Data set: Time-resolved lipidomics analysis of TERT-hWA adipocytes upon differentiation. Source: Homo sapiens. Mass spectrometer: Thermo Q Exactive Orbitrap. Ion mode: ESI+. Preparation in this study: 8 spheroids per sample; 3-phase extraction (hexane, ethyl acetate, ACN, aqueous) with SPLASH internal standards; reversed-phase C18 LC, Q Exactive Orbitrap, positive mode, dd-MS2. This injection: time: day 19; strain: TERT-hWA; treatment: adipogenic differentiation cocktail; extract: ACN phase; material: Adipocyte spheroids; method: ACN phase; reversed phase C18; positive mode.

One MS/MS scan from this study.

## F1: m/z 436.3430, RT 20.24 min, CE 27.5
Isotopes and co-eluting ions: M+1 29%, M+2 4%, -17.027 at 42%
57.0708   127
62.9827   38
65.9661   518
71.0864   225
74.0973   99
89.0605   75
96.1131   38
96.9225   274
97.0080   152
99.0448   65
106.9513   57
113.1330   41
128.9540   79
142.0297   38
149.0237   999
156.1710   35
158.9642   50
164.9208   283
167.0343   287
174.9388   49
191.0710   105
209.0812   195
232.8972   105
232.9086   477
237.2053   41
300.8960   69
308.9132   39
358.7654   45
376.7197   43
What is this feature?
Ion C26H46NO4+, likely [M+NH4]+ of C26H42O4; structure open. Likely class: Benzene and substituted derivatives.
Peak formulas, by exact mass: 57.0708 C4H9+ | 71.0864 C5H11+ | 99.0448 C5H7O2+ | 113.1330 C8H17+ | 149.0237 C8H5O3+ | 167.0343 C8H7O4+ | 191.0710 C11H11O3+ | 209.0812 C11H13O4+
Chance of each structure for C26H42O4 [M+NH4]+: Diisononyl phthalate, CC(C)CCCCCCOC(=O)c1ccccc1C(=O)OCCCCCCC(C)C (0.23) | 3-O-pentadecyl 1-O-propyl benzene-1,3-dicarboxylate, CCCCCCCCCCCCCCCOC(=O)c1cccc(C(=O)OCCC)c1 (0.09) | bis(3,5,5-trimethylhexyl) benzene-1,4-dicarboxylate, CC(CCOC(=O)c1ccc(C(=O)OCCC(C)CC(C)(C)C)cc1)CC(C)(C)C (0.07) | bis(3,5,5-trimethylhexyl) benzene-1,3-dicarboxylate, CC(CCOC(=O)c1cccc(C(=O)OCCC(C)CC(C)(C)C)c1)CC(C)(C)C (0.05) | other (0.56)
